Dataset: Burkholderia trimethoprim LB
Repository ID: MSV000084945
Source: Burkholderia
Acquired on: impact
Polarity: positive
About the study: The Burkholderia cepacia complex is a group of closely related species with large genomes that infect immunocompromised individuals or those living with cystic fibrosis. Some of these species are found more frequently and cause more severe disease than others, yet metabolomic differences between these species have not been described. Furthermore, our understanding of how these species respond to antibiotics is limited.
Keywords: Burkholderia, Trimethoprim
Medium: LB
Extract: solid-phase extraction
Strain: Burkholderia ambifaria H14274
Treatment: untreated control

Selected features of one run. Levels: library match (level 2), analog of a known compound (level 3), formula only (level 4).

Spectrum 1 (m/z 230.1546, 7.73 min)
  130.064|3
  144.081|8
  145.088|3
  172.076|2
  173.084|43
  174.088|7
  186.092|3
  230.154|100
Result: The ion is C15H20NO+. Likely class: Quinolines and derivatives. Estimated probability 1.00.
Peak assignments: 130.064 C9H8N+; 144.081 C10H10N+ (C5H10O lost); 172.076 C11H10NO+ (C4H10 lost); 173.084 C11H11NO+•; 186.092 C12H12NO+ (C3H8 lost); 230.154 precursor

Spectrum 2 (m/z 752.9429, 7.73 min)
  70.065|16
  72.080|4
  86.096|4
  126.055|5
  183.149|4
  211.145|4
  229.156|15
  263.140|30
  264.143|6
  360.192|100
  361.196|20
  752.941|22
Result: Unknown.

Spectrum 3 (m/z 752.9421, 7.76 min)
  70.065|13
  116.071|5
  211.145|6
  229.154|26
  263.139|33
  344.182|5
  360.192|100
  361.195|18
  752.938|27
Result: No annotation.

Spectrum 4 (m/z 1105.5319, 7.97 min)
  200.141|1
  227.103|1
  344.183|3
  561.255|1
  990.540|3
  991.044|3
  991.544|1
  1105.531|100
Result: Unassigned.

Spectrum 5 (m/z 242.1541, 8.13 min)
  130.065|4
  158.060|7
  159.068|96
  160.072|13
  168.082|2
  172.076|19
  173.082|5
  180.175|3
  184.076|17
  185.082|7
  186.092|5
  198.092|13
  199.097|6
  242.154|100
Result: The ion is C16H20NO+. Estimated probability 1.00.
Peak assignments: 158.060 C10H8NO+ (C6H12 lost); 159.068 C10H9NO+•; 172.076 C11H10NO+ (C5H10 lost); 184.076 C12H10NO+ (C4H10 lost); 186.092 C12H12NO+ (C4H8 lost); 198.092 C13H12NO+ (C3H8 lost); 242.154 precursor

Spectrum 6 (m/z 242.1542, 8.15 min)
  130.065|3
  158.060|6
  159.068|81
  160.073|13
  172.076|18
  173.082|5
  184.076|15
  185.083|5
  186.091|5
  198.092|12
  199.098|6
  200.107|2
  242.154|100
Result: Putatively 2-(hept-2-en-1-yl)quinolin-4(1H)-one (C16H19NO, [M+H]+): CCCCC=CCc1cc(=O)c2ccccc2[nH]1 Isomers are not excluded.
Peak assignments: 130.065 C9H8N+; 158.060 C10H8NO+ (C6H12 lost); 159.068 C10H9NO+•; 172.076 C11H10NO+ (C5H10 lost); 184.076 C12H10NO+ (C4H10 lost); 186.091 C12H12NO+ (C4H8 lost); 198.092 C13H12NO+ (C3H8 lost); 200.107 C13H14NO+ (C3H6 lost); 242.154 precursor

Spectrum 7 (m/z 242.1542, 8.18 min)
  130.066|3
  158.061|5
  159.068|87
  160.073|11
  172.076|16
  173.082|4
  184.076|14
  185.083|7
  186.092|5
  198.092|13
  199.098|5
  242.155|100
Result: C16H19NO, seen as [M+H]+. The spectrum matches 2-(hept-2-en-1-yl)quinolin-4(1H)-one, CCCCC=CCc1cc(=O)c2ccccc2[nH]1 (MSI level 2).
Peak assignments: 130.066 C9H8N+; 158.061 C10H8NO+ (C6H12 lost); 159.068 C10H9NO+•; 172.076 C11H10NO+ (C5H10 lost); 184.076 C12H10NO+ (C4H10 lost); 186.092 C12H12NO+ (C4H8 lost); 198.092 C13H12NO+ (C3H8 lost); 242.155 precursor

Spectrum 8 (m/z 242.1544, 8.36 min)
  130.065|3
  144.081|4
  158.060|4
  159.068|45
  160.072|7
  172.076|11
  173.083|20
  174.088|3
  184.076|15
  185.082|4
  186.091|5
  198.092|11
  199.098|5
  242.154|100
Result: Neutral formula C16H19NO ([M+H]+); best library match 2-(hept-2-en-1-yl)quinolin-4(1H)-one, SMILES C(=CCc1cc(=O)c2ccccc2[nH]1)CCCC.
Peak assignments: 130.065 C9H8N+; 144.081 C10H10N+ (C6H10O lost); 158.060 C10H8NO+ (C6H12 lost); 159.068 C10H9NO+•; 172.076 C11H10NO+ (C5H10 lost); 173.083 C11H11NO+•; 184.076 C12H10NO+ (C4H10 lost); 186.091 C12H12NO+ (C4H8 lost); 198.092 C13H12NO+ (C3H8 lost); 242.154 precursor
